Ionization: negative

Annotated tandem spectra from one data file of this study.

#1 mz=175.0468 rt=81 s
# s over 30%
89.0356 [C2H5N2O2- (loss of C2H2N2O2)]
# m 10 to 30%
72.0091 [C2H2NO2-], 132.0414 [C3H6N3O3- (loss of HNCO)]
# w up to 10%
115.0148 [C3H3N2O3- (loss of CH4N2O)]
Assignment: The ion is C4H7N4O4-. Likely class: Carboxylic acids and derivatives.

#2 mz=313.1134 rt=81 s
# s over 30%
59.0137 [C2H3O2-], 89.0242 [C3H5O3-], 71.0137 [C3H3O2-], 313.1135 [C11H21O10- precursor], 151.0607 [C5H11O5-], 101.0241 [C4H5O3-], 119.0346 [C4H7O4-]
# m 10 to 30%
179.0560 [C6H11O6-], 113.0242 [C5H5O3-], 78.9589, 276.8380, 294.8484
# w up to 10%
85.0294 [C4H5O2-], 161.0455 [C6H9O5-], 143.0345 [C6H7O4-], 72.9930 [C2HO3-]
Assignment: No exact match. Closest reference: Trehalose, OCC1OC(OC2OC(CO)C(O)C(O)C2O)C(O)C(O)C1O ([M-H]- 341.1089), shifted by -27.9949 (-CO). So [M-H]- of C11H22O10.

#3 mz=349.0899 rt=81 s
# s over 30%
313.1138 [C11H21O10- (loss of HCl)]
# m 10 to 30%
89.0242 [C3H5O3-], 349.0917 [C11H22ClO10- precursor], 59.0138 [C2H3O2-], 71.0137 [C3H3O2-], 101.0242 [C4H5O3-], 179.0561 [C6H11O6-], 149.0455 [C5H9O5-], 119.0348 [C4H7O4-], 151.0615 [C5H11O5-]
# w up to 10%
113.0239 [C5H5O3-]
Assignment: Level 3: related to the [M+Cl]- ion of maltitol, OCC(O)C(O)C(OC1OC(CO)C(O)C(O)C1O)C(O)CO, with -CH2O (-30.0106 Da). Formula C11H22O10, [M+Cl]-.

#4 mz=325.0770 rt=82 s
# s over 30%
113.0243 [C5H5O3-], 85.0295 [C4H5O2-], 59.0138 [C2H3O2-]
# m 10 to 30%
175.0240 [C6H7O6-], 71.0138 [C3H3O2-], 89.0241 [C3H5O3-], 95.0136 [C5H3O2-], 325.0764 [C11H17O11- precursor]
# w up to 10%
161.0446 [C6H9O5-], 163.0604 [C6H11O5-], 57.0345 [C3H5O-], 193.0346 [C6H9O7-], 101.0240 [C4H5O3-], 103.0033 [C3H3O4-], 73.0292 [C3H5O2-], 72.9931 [C2HO3-], 265.0568 [C9H13O9- (loss of C2H4O2)]
Assignment: C11H17O11-; most likely C11H18O11 as [M-H]-. No structure assigned.
Chance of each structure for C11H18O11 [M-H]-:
  O=CC(O)C(OC1OC(C(=O)O)C(O)C(O)C1O)C(O)CO (0.15)
  O=CC(O)C(O)C(CO)OC1OC(C(=O)O)C(O)C(O)C1O (0.05)
  O=C(O)C1OC(OCC2OC(O)C(O)C2O)C(O)C(O)C1O (0.03)
  O=CC(O)C(O)C(O)COC1OC(C(=O)O)C(O)C(O)C1O (in silico) (0.03)
  something else (0.74)

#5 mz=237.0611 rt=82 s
# s over 30%
75.0087 [C2H3O3-], 237.0613 [C8H13O8- precursor]
# m 10 to 30%
59.0138 [C2H3O2-], 87.0086 [C3H3O3-], 71.0138 [C3H3O2-], 101.0242 [C4H5O3-], 89.0243 [C3H5O3-]
# w up to 10%
129.0190 [C5H5O4-], 85.0293 [C4H5O2-], 72.9931 [C2HO3-], 113.0241 [C5H5O3-]
Assignment: The ion is C8H13O8-.

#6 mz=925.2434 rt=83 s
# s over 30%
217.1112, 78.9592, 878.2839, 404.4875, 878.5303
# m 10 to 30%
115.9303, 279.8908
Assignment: No annotation.

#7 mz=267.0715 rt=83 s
# s over 30%
267.0718 [C9H15O9- precursor], 113.0241 [C5H5O3-], 71.0138 [C3H3O2-], 85.0294 [C4H5O2-]
# m 10 to 30%
59.0138 [C2H3O2-], 75.0086 [C2H3O3-], 87.0086 [C3H3O3-], 89.0243 [C3H5O3-]
# w up to 10%
99.0085 [C4H3O3-], 95.0137 [C5H3O2-], 57.0345 [C3H5O-], 249.0611 [C9H13O8- (loss of H2O)], 72.9930 [C2HO3-], 103.0034 [C3H3O4-], 117.0190 [C4H5O4-], 191.0565 [C7H11O6- (loss of C2H4O3)], 175.0248 [C6H7O6- (loss of C3H8O3)], 129.0191 [C5H5O4-], 207.0513 [C7H11O7- (loss of C2H4O2)]
Assignment: The ion is C9H15O9-.

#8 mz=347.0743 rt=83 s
# s over 30%
149.0454 [C5H9O5-], 89.0243 [C3H5O3-], 347.0750 [C11H20ClO10- precursor], 59.0138 [C2H3O2-], 101.0243 [C4H5O3-], 71.0138 [C3H3O2-]
# m 10 to 30%
99.0086, 191.0556 [C7H11O6-], 131.0348 [C5H7O4-], 311.0973 [C11H19O10- (loss of HCl)], 221.0659 [C8H13O7-], 251.0768, 73.0292 [C3H5O2-]
# w up to 10%
113.0240 [C5H5O3-], 161.0449 [C6H9O5-], 293.0873, 85.0293 [C4H5O2-], 143.0344 [C6H7O4-]
Assignment: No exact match. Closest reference: Palatinose, OCC1OC(OCC2OC(O)(CO)C(O)C2O)C(O)C(O)C1O ([M+Cl]- 377.0856), shifted by -30.0106 (-CH2O). So [M+Cl]- of C11H20O10. The formula is firmer than the structure.

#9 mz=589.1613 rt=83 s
# s over 30%
589.1620 [C21H33O19- precursor], 113.0243 [C5H5O3-], 71.0138 [C3H3O2-], 85.0295 [C4H5O2-]
# m 10 to 30%
78.9589, 96.9697, 529.1402 [C19H29O17- (loss of C2H4O2)], 59.0138 [C2H3O2-], 110.8988
# w up to 10%
87.0087 [C3H3O3-], 75.0087 [C2H3O3-], 99.0083 [C4H3O3-], 173.0447 [C7H9O5-], 95.0137 [C5H3O2-], 131.0349 [C5H7O4-], 246.9173, 101.0244 [C4H5O3-], 191.0555 [C7H11O6-], 175.0242 [C6H7O6-], 110.9847, 89.0245 [C3H5O3-], 263.0772 [C10H15O8-], 72.9931 [C2HO3-], 85.8673, 427.8149, 73.0292 [C3H5O2-]
Assignment: The ion is C21H33O19-. Likely class: Organooxygen compounds.

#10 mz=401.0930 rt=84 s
# s over 30%
88.9880 [C2HO4-]
# m 10 to 30%
60.9930 [CHO3-], 78.9589, 217.8350
Assignment: C13H21O14-; most likely C12H20O12 as [M+HCOO]-. No structure assigned. Another ion of the same compound would help confirm this.

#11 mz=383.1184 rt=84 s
# s over 30%
59.0138 [C2H3O2-], 89.0243 [C3H5O3-], 71.0138 [C3H3O2-], 101.0242 [C4H5O3-], 383.1191 [C14H23O12- precursor], 113.0242 [C5H5O3-]
# m 10 to 30%
119.0347 [C4H7O4-], 85.0294 [C4H5O2-], 179.0556 [C6H11O6-], 87.0086 [C3H3O3-], 143.0346 [C6H7O4-]
# w up to 10%
161.0450 [C6H9O5-], 78.9589, 73.0294 [C3H5O2-], 203.0562 [C8H11O6-], 221.0654 [C8H13O7-], 97.0295 [C5H5O2-], 125.0242 [C6H5O3-], 72.9930 [C2HO3-], 83.0139 [C4H3O2-], 96.9693, 95.0136 [C5H3O2-], 58.0060, 235.0816, 263.0764 [C10H15O8-]
Assignment: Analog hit: Palatinose | O=C(CO)C(O)C(O)C(O)COC1OC(CO)C(O)C(O)C1O | [M-H]- | delta +42.0106 | +C2H2O. That gives C14H24O12 ([M-H]-). Reads as an acetyl group added.

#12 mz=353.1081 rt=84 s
# s over 30%
353.1084 [C13H21O11- precursor], 93.0343 [C6H5O-]
# m 10 to 30%
59.0137 [C2H3O2-], 173.0451 [C7H9O5-], 191.0556 [C7H11O6-], 71.0138 [C3H3O2-]
# w up to 10%
89.0242 [C3H5O3-], 101.0243 [C4H5O3-], 87.0088 [C3H3O3-], 111.0447 [C6H7O2-], 67.0188 [C4H3O-], 85.0293 [C4H5O2-], 113.0241 [C5H5O3-], 111.0086 [C5H3O3-], 60.9931 [CHO3-], 119.0344 [C4H7O4-], 155.0338 [C7H7O4-], 137.0249 [C7H5O3-]
Assignment: C13H21O11-; most likely C13H22O11 as [M-H]-. No structure assigned.

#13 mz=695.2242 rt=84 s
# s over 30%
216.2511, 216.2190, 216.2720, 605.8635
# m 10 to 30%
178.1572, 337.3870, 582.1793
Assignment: Not annotated.

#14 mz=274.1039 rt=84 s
# s over 30%
128.0353 [C5H6NO3-], 145.0618 [C5H9N2O3-], 127.0514 [C5H7N2O2-]
# m 10 to 30%
256.0937 [C10H14N3O5- (loss of H2O)], 274.1045 [C10H16N3O6- precursor], 238.0832 [C10H12N3O4- (loss of 2 H2O)], 84.0454 [C4H6NO-], 101.0719 [C4H9N2O-], 146.0457
# w up to 10%
194.0934 [C9H12N3O2- (loss of CH4O4)], 82.0298 [C4H4NO-], 74.0247, 102.0561, 109.0405 [C5H5N2O-], 212.1035 [C9H14N3O3- (loss of CH2O3)], 58.0300 [C2H4NO-]
Assignment: Neutral formula C10H17N3O6 ([M-H]-); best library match gamma-Glutamylglutamine, SMILES O=C(N)CCC(NC(=O)CCC(N)C(=O)O)C(=O)O. The spectrum does not separate it from Glu-Gln (NC(=O)CCC(NC(=O)C(N)CCC(=O)O)C(=O)O). Compound class: Organic acids and derivatives > Carboxylic acids and derivatives.

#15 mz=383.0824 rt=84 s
# s over 30%
59.0138 [C2H3O2-], 71.0139 [C3H3O2-], 89.0243 [C3H5O3-], 191.0561 [C7H11O6-], 101.0243 [C4H5O3-]
# m 10 to 30%
119.0347 [C4H7O4-], 113.0242 [C5H5O3-], 85.0294 [C4H5O2-], 87.0086 [C3H3O3-], 161.0455 [C6H9O5-], 219.8995
# w up to 10%
73.0294 [C3H5O2-], 58.0058, 182.9849, 235.0813 [C9H15O7-], 192.9328, 93.0909
Assignment: Ion formula probably C13H19O13-.

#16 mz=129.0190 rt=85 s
# s over 30%
67.0187 [C4H3O- (loss of CH2O3)], 57.0344 [C3H5O- (loss of C2O3)], 76.8835, 83.0142 [C4H3O2- (loss of CH2O2)]
# m 10 to 30%
105.0511
Assignment: The ion is C5H5O4-.

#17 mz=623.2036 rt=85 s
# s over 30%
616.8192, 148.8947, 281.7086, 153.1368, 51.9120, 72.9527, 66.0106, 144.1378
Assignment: No confident match or formula.

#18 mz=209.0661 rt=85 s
# s over 30%
85.0295 [C4H5O2-], 209.0664 [C7H13O7- precursor], 129.0193 [C5H5O4- (loss of C2H8O3)], 87.0087 [C3H3O3-], 59.0138 [C2H3O2-]
# m 10 to 30%
57.0345 [C3H5O-], 71.0138 [C3H3O2-], 89.0244 [C3H5O3-], 159.0296 [C6H7O5- (loss of CH6O2)]
# w up to 10%
83.0138 [C4H3O2-], 84.0216, 111.0087 [C5H3O3- (loss of C2H10O4)], 99.0087 [C4H3O3-], 191.0197, 73.0294 [C3H5O2-], 101.0245 [C4H5O3-]
Assignment: The ion is C7H13O7-.

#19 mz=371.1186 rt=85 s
# s over 30%
371.1197 [C13H23O12- precursor], 59.0138 [C2H3O2-], 71.0138 [C3H3O2-], 89.0242 [C3H5O3-]
# m 10 to 30%
85.0295 [C4H5O2-], 101.0243 [C4H5O3-], 129.0189 [C5H5O4-], 113.0245 [C5H5O3-], 119.0346 [C4H7O4-], 78.9589
# w up to 10%
159.0298 [C6H7O5-], 96.9692, 87.0087 [C3H3O3-], 72.9929 [C2HO3-], 57.0344 [C3H5O-], 137.0239 [C7H5O3-], 179.0553 [C6H11O6-], 69.0346 [C4H5O-], 61.9885, 93.0347 [C6H5O-], 73.0294 [C3H5O2-], 83.0137 [C4H3O2-], 142.0245, 141.0188 [C6H5O4-], 97.0290 [C5H5O2-], 62.0719
Assignment: The ion is C13H23O12-.

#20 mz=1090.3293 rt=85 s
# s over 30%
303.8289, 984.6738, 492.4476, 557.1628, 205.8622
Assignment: Not annotated.

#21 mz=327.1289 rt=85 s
# s over 30%
59.0137 [C2H3O2-], 89.0242 [C3H5O3-], 71.0138 [C3H3O2-], 101.0242 [C4H5O3-], 327.1306 [C12H23O10- precursor]
# m 10 to 30%
75.0086 [C2H3O3-], 165.0762 [C6H13O5-], 93.0344 [C6H5O-], 87.0086 [C3H3O3-], 119.0347 [C4H7O4-], 113.0241 [C5H5O3-], 85.0294 [C4H5O2-], 179.0554 [C6H11O6-]
# w up to 10%
73.0293 [C3H5O2-], 191.0563 [C7H11O6-], 72.9928 [C2HO3-], 161.0456 [C6H9O5-]
Assignment: The ion is C12H23O10-.

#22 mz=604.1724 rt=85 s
# s over 30%
262.0565 [C9H12NO8-], 96.0453 [C5H6NO-], 85.0294 [C4H5O2-], 158.0456 [C6H8NO4-]
# m 10 to 30%
129.0191 [C5H5O4-], 97.0294 [C5H5O2-], 200.0558 [C8H10NO5-]
# w up to 10%
140.0350 [C6H6NO3-], 219.0507 [C8H11O7-], 128.0350 [C5H6NO3-], 202.0348 [C7H8NO6-], 141.0191 [C6H5O4-], 69.0345 [C4H5O-], 71.0138 [C3H3O2-], 87.0450 [C4H7O2-], 99.0087 [C4H3O3-]
Assignment: The ion is C21H34NO19-.
